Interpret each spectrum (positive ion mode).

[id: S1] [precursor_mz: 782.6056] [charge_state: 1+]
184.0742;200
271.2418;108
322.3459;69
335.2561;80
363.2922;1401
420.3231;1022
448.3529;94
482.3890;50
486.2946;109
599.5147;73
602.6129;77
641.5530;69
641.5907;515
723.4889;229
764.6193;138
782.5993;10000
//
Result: The ion is C45H85NO7P+. Likely class: Glycerophospholipids. Confidence 0.98. tR 489 s.
Peak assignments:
- 184.0742 = C12H10NO+
- 271.2418 = C20H31+
- 322.3459 = C22H44N+
- 335.2561 = C21H35O3+
- 363.2922 = C26H37N+•
- 448.3529 = C24H51NO4P+
- 486.2946 = C25H45NO6P+
- 641.5530 = C42H73O4+
- 782.5993 = C45H85NO7P+ (precursor)

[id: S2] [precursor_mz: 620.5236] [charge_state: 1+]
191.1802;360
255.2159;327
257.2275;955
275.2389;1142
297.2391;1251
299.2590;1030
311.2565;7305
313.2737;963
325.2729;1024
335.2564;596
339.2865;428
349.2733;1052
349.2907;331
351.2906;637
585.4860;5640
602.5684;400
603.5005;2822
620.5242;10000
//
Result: Level 3: DG 35:4 | C38H66O5 | [M+NH4]+. tR 434 s.
Peak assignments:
- 191.1802 = C14H23+
- 257.2275 = C19H29+
- 299.2590 = C18H35O3+
- 311.2565 = C19H35O3+
- 313.2737 = C19H37O3+
- 325.2729 = C20H37O3+
- 335.2564 = C21H35O3+
- 349.2733 = C22H37O3+
- 351.2906 = C22H39O3+
- 585.4860 = C38H65O4+ loss of H2O + NH3
- 603.5005 = C38H67O5+ loss of NH3
- 620.5242 = C38H70NO5+ (precursor)

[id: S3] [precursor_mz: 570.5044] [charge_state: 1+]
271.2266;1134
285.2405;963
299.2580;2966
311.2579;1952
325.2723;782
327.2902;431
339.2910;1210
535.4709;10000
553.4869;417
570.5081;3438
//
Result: Likely formula C34H64O5 ([M+NH4]+, ion C34H68NO5+). Confidence 0.99. tR 427 s.
Peak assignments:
- 271.2266 = C16H31O3+
- 285.2405 = C17H33O3+
- 299.2580 = C18H35O3+
- 311.2579 = C19H35O3+
- 325.2723 = C20H37O3+
- 327.2902 = C20H39O3+
- 339.2910 = C21H39O3+
- 535.4709 = C34H63O4+ loss of H2O + NH3
- 570.5081 = C34H68NO5+ (precursor)

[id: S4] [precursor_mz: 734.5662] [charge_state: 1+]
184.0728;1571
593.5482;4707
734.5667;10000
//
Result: The ion is C40H81NO8P+. Confidence 0.99. tR 451 s.
Peak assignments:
- 184.0728 = C5H15NO4P+
- 593.5482 = C38H73O4+
- 734.5667 = C40H81NO8P+ (precursor)

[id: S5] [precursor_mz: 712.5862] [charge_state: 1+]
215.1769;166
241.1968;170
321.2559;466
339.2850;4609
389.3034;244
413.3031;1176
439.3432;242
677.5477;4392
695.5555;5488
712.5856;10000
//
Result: Likely formula C45H74O5 ([M+NH4]+, ion C45H78NO5+). Likely class: Glycerolipids. Confidence 0.98. tR 472 s.
Peak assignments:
- 321.2559 = C24H33+
- 389.3034 = C25H41O3+
- 413.3031 = C27H41O3+
- 677.5477 = C45H73O4+ loss of H2O + NH3
- 695.5555 = C45H75O5+ loss of NH3
- 712.5856 = C45H78NO5+ (precursor)

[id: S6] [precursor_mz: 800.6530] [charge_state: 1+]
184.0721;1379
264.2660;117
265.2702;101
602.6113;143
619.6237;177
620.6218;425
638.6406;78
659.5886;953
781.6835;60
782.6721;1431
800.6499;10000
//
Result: ether phosphatidylcholine; PC O-38:2; C46H90NO7P; [M+H]+. tR 486 s.
Peak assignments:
- 184.0721 = C5H15NO4P+
- 638.6406 = C41H84NO3+
- 800.6499 = C46H91NO7P+ (precursor)

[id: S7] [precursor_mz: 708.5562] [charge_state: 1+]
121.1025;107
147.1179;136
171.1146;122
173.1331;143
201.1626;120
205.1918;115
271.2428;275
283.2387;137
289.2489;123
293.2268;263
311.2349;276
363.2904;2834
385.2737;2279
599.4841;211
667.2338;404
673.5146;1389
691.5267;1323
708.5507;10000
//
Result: Likely formula C45H70O5 ([M+NH4]+, ion C45H74NO5+). Confidence 0.98. tR 448 s.
Peak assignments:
- 173.1331 = C13H17+
- 201.1626 = C15H21+
- 271.2428 = C20H31+
- 293.2268 = C22H29+
- 311.2349 = C22H31O+
- 363.2904 = C23H39O3+
- 385.2737 = C25H37O3+
- 599.4841 = C42H63O2+
- 673.5146 = C45H69O4+ loss of H2O + NH3
- 691.5267 = C45H71O5+ loss of NH3
- 708.5507 = C45H74NO5+ (precursor)

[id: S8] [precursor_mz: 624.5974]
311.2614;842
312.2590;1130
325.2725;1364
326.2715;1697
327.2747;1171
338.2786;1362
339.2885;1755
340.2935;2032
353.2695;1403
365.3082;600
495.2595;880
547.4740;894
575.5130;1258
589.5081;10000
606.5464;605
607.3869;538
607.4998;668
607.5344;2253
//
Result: No annotation. tR 450 s.

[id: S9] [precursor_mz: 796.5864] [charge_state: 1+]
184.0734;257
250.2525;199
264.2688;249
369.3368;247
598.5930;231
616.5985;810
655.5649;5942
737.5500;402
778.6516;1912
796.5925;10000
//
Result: Fragments are those of a phosphatidylethanolamine. Mass fits PE 40:4, C45H82NO8P, as [M+H]+. tR 456 s.
Peak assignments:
- 264.2688 = C18H34N+
- 369.3368 = C23H45O3+
- 616.5985 = C41H78NO2+
- 655.5649 = C43H75O4+
- 737.5500 = C43H78O7P+ loss of C2H5NO
- 796.5925 = C45H83NO8P+ (precursor)

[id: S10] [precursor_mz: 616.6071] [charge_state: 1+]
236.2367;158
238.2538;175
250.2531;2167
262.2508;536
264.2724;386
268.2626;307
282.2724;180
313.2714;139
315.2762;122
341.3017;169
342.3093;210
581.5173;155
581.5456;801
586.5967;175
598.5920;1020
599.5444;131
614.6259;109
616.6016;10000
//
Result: Likely formula C41H79NO3 ([M+H-H2O]+, ion C41H78NO2+). Likely class: Sphingolipids. Confidence 0.97. tR 498 s.
Peak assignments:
- 236.2367 = C16H30N+
- 238.2538 = C16H32N+
- 250.2531 = C17H32N+
- 268.2626 = C17H34NO+
- 598.5920 = C41H76NO+ loss of H2O
- 616.6016 = C41H78NO2+ (precursor)

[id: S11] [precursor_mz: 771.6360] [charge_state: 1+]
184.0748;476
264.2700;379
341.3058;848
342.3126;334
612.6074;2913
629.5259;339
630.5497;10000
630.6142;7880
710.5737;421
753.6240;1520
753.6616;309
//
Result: Likely formula C44H87N2O6P ([M+H]+, ion C44H88N2O6P+). Confidence 0.95. tR 468 s.
Peak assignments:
- 184.0748 = C12H10NO+
- 612.6074 = C42H78NO+
- 630.6142 = C42H80NO2+
- 753.6240 = C44H86N2O5P+ loss of H2O

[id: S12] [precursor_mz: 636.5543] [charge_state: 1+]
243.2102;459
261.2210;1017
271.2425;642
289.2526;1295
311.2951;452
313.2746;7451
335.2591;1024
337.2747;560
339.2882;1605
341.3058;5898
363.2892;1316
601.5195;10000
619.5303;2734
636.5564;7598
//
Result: [M+NH4]+ of DG 36:3, C39H70O5 (rule-based lipid annotation). tR 478 s.
Peak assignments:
- 243.2102 = C18H27+
- 261.2210 = C18H29O+
- 271.2425 = C20H31+
- 289.2526 = C20H33O+
- 311.2951 = C20H39O2+
- 313.2746 = C19H37O3+
- 335.2591 = C21H35O3+
- 337.2747 = C21H37O3+
- 339.2882 = C21H39O3+
- 341.3058 = C21H41O3+
- 363.2892 = C23H39O3+
- 601.5195 = C39H69O4+ loss of H2O + NH3
- 619.5303 = C39H71O5+ loss of NH3
- 636.5564 = C39H74NO5+ (precursor)

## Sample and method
Species: Homo sapiens
Study design: Lipidomics of HuH-7_Lok liver cells with stable overexpression of NAFLD-associated genes (TM6SF2 wild type and E167K variant) or antisense knockdown, grown in delipidated serum medium and loaded with oleic acid. The design compares variant and wild-type overexpression with vector controls, and knockdown with scrambled controls.
Dose: 200 uM
Genotype: LOC antisense knockdown
Method: positive mode QTOF
Medium: delipidated serum DMEM
Strain: HuH-7_Lok
Time: 24 hours
Treatment: BSA-oleic acid
Material: cells
Data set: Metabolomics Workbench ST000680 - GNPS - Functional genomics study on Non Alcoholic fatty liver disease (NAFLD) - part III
